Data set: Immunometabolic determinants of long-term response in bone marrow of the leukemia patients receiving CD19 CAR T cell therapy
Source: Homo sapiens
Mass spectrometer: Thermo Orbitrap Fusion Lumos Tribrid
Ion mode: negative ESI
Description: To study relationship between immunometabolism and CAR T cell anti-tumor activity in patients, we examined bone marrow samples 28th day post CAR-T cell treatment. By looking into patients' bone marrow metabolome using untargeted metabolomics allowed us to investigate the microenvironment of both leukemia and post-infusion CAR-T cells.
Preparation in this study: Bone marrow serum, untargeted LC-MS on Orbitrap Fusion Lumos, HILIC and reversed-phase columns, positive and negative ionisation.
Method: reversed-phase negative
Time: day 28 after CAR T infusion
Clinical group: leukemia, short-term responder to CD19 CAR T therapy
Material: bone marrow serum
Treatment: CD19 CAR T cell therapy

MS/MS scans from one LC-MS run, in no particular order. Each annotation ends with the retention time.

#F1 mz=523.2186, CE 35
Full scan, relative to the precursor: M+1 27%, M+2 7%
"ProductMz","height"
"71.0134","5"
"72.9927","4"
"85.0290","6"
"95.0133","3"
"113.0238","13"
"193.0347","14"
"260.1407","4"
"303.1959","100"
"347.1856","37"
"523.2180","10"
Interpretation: Ion C26H35O11-, likely [M-H]- of C26H36O11; structure open. (p = 0.96). Observed at 8.12 min.
Annotated peaks: m/z 523.2180 C26H35O11- precursor; m/z 303.1959 C19H27O3-; m/z 193.0347 C6H9O7-; m/z 113.0238 C5H5O3-; m/z 85.0290 C4H5O2-; m/z 72.9927 C2HO3-; m/z 71.0134 C3H3O2-

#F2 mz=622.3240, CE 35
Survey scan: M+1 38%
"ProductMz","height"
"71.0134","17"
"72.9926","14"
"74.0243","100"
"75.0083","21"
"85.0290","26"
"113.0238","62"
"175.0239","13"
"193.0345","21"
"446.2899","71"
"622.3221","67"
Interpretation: Ion C32H48NO11-, likely [M-H]- of C32H49NO11; structure open. (p = 0.96). Observed at 7.71 min.
Annotated peaks: m/z 622.3221 C32H48NO11- precursor; m/z 446.2899 C26H40NO5-; m/z 193.0345 C6H9O7-; m/z 175.0239 C6H7O6-; m/z 113.0238 C5H5O3-; m/z 85.0290 C4H5O2-; m/z 75.0083 C2H3O3-; m/z 74.0243 C2H4NO2-; m/z 72.9926 C2HO3-; m/z 71.0134 C3H3O2-

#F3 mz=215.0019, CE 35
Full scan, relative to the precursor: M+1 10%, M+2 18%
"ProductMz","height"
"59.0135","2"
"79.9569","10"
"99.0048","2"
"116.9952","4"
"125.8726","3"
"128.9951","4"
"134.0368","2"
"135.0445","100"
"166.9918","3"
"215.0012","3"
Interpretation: Ion C8H7O5S-, likely [M-H]- of C8H8O5S; structure open. (p = 0.98). Observed at 7.80 min.
Possible structures for C8H8O5S [M-H]- (probability): (5-ethenyl-2-hydroxyphenyl)oxidanesulfonic acid, C=Cc1ccc(O)c(OS(=O)(=O)O)c1, p=13%; (4-ethenyl-2-hydroxyphenyl) hydrogen sulfate, C=Cc1ccc(OS(=O)(=O)O)c(O)c1 (in silico), p=4%; something else, p=83%
Annotated peaks: m/z 215.0012 C8H7O5S- precursor; m/z 135.0445 C8H7O2-

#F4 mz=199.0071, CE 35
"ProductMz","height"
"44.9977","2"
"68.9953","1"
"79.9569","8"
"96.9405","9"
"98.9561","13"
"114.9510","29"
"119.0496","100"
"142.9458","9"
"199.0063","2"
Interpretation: Ion C8H7O4S-, likely [M-H]- of C8H8O4S; structure open. Class: Organic sulfuric acids and derivatives. (p = 0.99). Observed at 7.91 min.
Possible structures for C8H8O4S [M-H]- (probability): (3-ethenylphenyl)oxidanesulfonic acid, C=Cc1cccc(OS(=O)(=O)O)c1, p=26%; 4-vinylphenol sulfate, C=Cc1ccc(OS(=O)(=O)O)cc1, p=7%; something else, p=67%
Annotated peaks: m/z 199.0063 C8H7O4S- precursor; m/z 119.0496 C8H7O-

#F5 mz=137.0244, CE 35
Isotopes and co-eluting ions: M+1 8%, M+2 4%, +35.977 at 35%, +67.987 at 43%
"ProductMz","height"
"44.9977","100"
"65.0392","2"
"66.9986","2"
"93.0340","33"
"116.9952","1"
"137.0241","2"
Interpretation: Ion C7H5O3-, likely [M-H]- of C7H6O3; structure open. (p = 0.87). Observed at 7.57 min.
Possible structures for C7H6O3 [M-H]- (probability): Salicylic acid, O=C(O)c1ccccc1O, p=28%; 4-oxocyclohexa-2,5-diene-1-carboxylic acid, O=C1C=CC(C(=O)O)C=C1, p=17%; something else, p=55%
Annotated peaks: m/z 137.0241 C7H5O3- precursor; m/z 93.0340 C6H5O-; m/z 44.9977 CHO2-

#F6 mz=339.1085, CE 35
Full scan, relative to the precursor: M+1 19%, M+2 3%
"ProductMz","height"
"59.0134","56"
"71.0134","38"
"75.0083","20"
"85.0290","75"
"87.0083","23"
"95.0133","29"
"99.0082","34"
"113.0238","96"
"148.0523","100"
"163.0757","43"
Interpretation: Ion C16H19O8-, likely [M-H]- of C16H20O8; structure open. (p = 0.97). Observed at 7.49 min.
Annotated peaks: m/z 163.0757 C10H11O2-; m/z 148.0523 C9H8O2-•; m/z 113.0238 C5H5O3-; m/z 99.0082 C4H3O3-; m/z 95.0133 C5H3O2-; m/z 87.0083 C3H3O3-; m/z 85.0290 C4H5O2-; m/z 75.0083 C2H3O3-; m/z 71.0134 C3H3O2-; m/z 59.0134 C2H3O2-

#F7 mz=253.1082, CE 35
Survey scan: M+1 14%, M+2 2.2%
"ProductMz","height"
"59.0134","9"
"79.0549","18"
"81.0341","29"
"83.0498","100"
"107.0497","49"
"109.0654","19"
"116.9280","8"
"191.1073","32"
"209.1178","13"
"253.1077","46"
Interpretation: Ion C13H17O5-, likely [M-H]- of C13H18O5; structure open. (p = 0.97). Observed at 7.99 min.
Annotated peaks: m/z 253.1077 C13H17O5- precursor; m/z 209.1178 C12H17O3-; m/z 191.1073 C12H15O2-; m/z 109.0654 C7H9O-; m/z 107.0497 C7H7O-; m/z 83.0498 C5H7O-; m/z 81.0341 C5H5O-; m/z 79.0549 C6H7-; m/z 59.0134 C2H3O2-

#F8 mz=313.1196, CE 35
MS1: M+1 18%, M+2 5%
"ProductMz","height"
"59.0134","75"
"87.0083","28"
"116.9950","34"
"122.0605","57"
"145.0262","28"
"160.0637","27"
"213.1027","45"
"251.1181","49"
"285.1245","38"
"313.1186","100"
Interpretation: Ion C17H17N2O4-, likely [M-H]- of C17H18N2O4; structure open. (p = 0.90). Observed at 7.62 min.
Possible structures for C17H18N2O4 [M-H]- (probability): C=CC1=C(C)C(=O)NC1=Cc1[nH]c(C=O)c(CCC(=O)O)c1C, p=27%; C=CC1=C(C)C(=Cc2[nH]c(C=O)c(CCC(=O)O)c2C)NC1=O, p=18%; something else, p=55%
Annotated peaks: m/z 313.1186 C17H17N2O4- precursor; m/z 251.1181 C16H15N2O-; m/z 213.1027 C13H13N2O-; m/z 160.0637 C9H8N2O-•; m/z 122.0605 C7H8NO-; m/z 87.0083 C3H3O3-; m/z 59.0134 C2H3O2-

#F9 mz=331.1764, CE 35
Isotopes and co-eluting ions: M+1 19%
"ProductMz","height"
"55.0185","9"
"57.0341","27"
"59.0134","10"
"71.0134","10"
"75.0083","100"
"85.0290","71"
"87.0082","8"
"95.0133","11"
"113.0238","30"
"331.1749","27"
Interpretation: Composition C16H27O7-; not identified further. (p = 1.00). Observed at 8.22 min.
Annotated peaks: m/z 331.1749 C16H27O7- precursor; m/z 113.0238 C5H5O3-; m/z 95.0133 C5H3O2-; m/z 87.0082 C3H3O3-; m/z 85.0290 C4H5O2-; m/z 75.0083 C2H3O3-; m/z 71.0134 C3H3O2-; m/z 59.0134 C2H3O2-; m/z 57.0341 C3H5O-; m/z 55.0185 C3H3O-

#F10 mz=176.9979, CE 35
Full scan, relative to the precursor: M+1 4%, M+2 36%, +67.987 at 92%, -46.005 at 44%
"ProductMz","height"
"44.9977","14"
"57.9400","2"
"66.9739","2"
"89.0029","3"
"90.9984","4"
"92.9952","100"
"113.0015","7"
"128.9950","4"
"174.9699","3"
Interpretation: Composition C4H2F5O2-; not identified further. (p = 0.99). Observed at 8.08 min.
Annotated peaks: m/z 113.0015 C3HF4-; m/z 92.9952 C3F3-; m/z 44.9977 CHO2-

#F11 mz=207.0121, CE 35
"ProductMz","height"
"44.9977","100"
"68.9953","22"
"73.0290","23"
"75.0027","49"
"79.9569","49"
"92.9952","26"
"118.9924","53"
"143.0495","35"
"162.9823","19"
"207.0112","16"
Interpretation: Ion C10H7O3S-, likely [M-H]- of C10H8O3S; structure open. (p = 0.98). Observed at 7.42 min.
Possible structures for C10H8O3S [M-H]- (probability): 2-Naphthalenesulfonic acid, O=S(=O)(O)c1ccc2ccccc2c1, p=17%; 1-naphthalenesulfonate, O=S(=O)(O)c1cccc2ccccc12, p=13%; something else, p=70%
Annotated peaks: m/z 207.0112 C10H7O3S- precursor; m/z 143.0495 C10H7O-; m/z 44.9977 CHO2-

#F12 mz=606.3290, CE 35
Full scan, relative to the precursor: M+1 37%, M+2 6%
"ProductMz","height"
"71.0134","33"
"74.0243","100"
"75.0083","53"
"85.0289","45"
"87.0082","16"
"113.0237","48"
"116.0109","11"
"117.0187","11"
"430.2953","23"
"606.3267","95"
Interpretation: Ion C32H48NO10-, likely [M-H]- of C32H49NO10; structure open. (p = 0.94). Observed at 8.11 min.
Possible structures for C32H49NO10 [M-H]- (probability): CC(CCC(=O)NCC(=O)O)C1CCC2C3CC=C4CC(OC5OC(C(=O)O)C(O)C(O)C5O)CCC4(C)C3CCC12C (in silico), p=17%; something else, p=83%
Annotated peaks: m/z 606.3267 C32H48NO10- precursor; m/z 117.0187 C4H5O4-; m/z 113.0237 C5H5O3-; m/z 87.0082 C3H3O3-; m/z 85.0289 C4H5O2-; m/z 75.0083 C2H3O3-; m/z 74.0243 C2H4NO2-; m/z 71.0134 C3H3O2-

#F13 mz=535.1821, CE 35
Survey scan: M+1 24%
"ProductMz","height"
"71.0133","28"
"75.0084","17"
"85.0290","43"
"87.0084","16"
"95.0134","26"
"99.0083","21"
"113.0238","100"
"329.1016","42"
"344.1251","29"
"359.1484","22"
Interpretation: Best ion formula, uncertain: C26H31O12-. (p = 0.87). Observed at 7.92 min.
Annotated peaks: m/z 359.1484 C20H23O6-; m/z 344.1251 C19H20O6-•; m/z 329.1016 C18H17O6-; m/z 113.0238 C5H5O3-; m/z 99.0083 C4H3O3-; m/z 95.0134 C5H3O2-; m/z 87.0084 C3H3O3-; m/z 85.0290 C4H5O2-; m/z 75.0084 C2H3O3-; m/z 71.0133 C3H3O2-

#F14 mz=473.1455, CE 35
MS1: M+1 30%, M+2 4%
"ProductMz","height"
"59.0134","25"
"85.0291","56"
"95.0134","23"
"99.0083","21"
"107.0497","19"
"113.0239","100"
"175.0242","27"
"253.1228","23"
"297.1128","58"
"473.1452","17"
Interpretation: Composition C24H25O10-; not identified further. (p = 0.99). Observed at 7.37 min.
Annotated peaks: m/z 473.1452 C24H25O10- precursor; m/z 253.1228 C17H17O2-; m/z 175.0242 C6H7O6-; m/z 113.0239 C5H5O3-; m/z 107.0497 C7H7O-; m/z 99.0083 C4H3O3-; m/z 95.0134 C5H3O2-; m/z 85.0291 C4H5O2-; m/z 59.0134 C2H3O2-

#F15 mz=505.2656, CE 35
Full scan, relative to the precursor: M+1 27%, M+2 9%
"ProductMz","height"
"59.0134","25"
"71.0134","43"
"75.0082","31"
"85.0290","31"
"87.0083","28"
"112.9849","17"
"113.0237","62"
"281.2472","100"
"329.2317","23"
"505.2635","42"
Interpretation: Ion C24H41O11-, likely [M-H]- of C24H42O11; structure open. (p = 0.93). Observed at 7.94 min.
Annotated peaks: m/z 505.2635 C24H41O11- precursor; m/z 329.2317 C18H33O5-; m/z 281.2472 C18H33O2-; m/z 113.0237 C5H5O3-; m/z 87.0083 C3H3O3-; m/z 85.0290 C4H5O2-; m/z 75.0082 C2H3O3-; m/z 71.0134 C3H3O2-; m/z 59.0134 C2H3O2-

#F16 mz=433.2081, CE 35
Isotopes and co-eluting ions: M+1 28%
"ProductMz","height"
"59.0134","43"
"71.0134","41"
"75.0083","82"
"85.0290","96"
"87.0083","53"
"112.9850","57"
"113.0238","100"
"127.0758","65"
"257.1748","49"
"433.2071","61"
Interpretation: Best ion formula, uncertain: C20H33O10-. (p = 0.83). Observed at 7.64 min.
Annotated peaks: m/z 433.2071 C20H33O10- precursor; m/z 257.1748 C14H25O4-; m/z 127.0758 C7H11O2-; m/z 113.0238 C5H5O3-; m/z 87.0083 C3H3O3-; m/z 85.0290 C4H5O2-; m/z 75.0083 C2H3O3-; m/z 71.0134 C3H3O2-; m/z 59.0134 C2H3O2-

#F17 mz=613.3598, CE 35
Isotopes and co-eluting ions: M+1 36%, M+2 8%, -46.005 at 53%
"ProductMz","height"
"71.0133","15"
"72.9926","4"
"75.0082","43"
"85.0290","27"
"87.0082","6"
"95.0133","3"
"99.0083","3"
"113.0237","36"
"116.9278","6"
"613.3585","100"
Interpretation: Best ion formula, uncertain: C32H53O11-. (p = 0.88). Observed at 8.18 min.
Annotated peaks: m/z 613.3585 C32H53O11- precursor; m/z 113.0237 C5H5O3-; m/z 99.0083 C4H3O3-; m/z 95.0133 C5H3O2-; m/z 87.0082 C3H3O3-; m/z 85.0290 C4H5O2-; m/z 75.0082 C2H3O3-; m/z 72.9926 C2HO3-; m/z 71.0133 C3H3O2-

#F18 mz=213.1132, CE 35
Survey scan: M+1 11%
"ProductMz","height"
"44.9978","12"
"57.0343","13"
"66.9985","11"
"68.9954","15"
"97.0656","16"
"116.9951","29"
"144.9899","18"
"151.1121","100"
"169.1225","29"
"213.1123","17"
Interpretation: Ion C11H17O4-, likely [M-H]- of C11H18O4; structure open. (p = 0.96). Observed at 7.75 min.
Annotated peaks: m/z 213.1123 C11H17O4- precursor; m/z 169.1225 C10H17O2-; m/z 151.1121 C10H15O-; m/z 97.0656 C6H9O-; m/z 57.0343 C3H5O-; m/z 44.9978 CHO2-

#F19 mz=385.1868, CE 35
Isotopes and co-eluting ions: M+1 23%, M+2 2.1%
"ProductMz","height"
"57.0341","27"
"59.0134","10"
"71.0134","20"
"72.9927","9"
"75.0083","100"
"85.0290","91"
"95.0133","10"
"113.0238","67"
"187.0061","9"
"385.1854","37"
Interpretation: Ion C19H29O8-, likely [M-H]- of C19H30O8; structure open. (p = 0.95). Observed at 7.33 min.
Annotated peaks: m/z 385.1854 C19H29O8- precursor; m/z 113.0238 C5H5O3-; m/z 95.0133 C5H3O2-; m/z 85.0290 C4H5O2-; m/z 75.0083 C2H3O3-; m/z 72.9927 C2HO3-; m/z 71.0134 C3H3O2-; m/z 59.0134 C2H3O2-; m/z 57.0341 C3H5O-

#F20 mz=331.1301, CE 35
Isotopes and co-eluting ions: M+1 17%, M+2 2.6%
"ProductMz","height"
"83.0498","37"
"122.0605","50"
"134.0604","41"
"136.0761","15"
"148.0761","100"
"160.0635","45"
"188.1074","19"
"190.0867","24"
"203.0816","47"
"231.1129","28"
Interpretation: Ion C17H19N2O5-, likely [M-H]- of C17H20N2O5; structure open. (p = 0.77). Observed at 7.58 min.
Annotated peaks: m/z 231.1129 C13H15N2O2-; m/z 203.0816 C11H11N2O2-; m/z 190.0867 C11H12NO2-; m/z 188.1074 C12H14NO-; m/z 160.0635 C9H8N2O-•; m/z 148.0761 C9H10NO-; m/z 136.0761 C8H10NO-; m/z 134.0604 C8H8NO-; m/z 122.0605 C7H8NO-; m/z 83.0498 C5H7O-
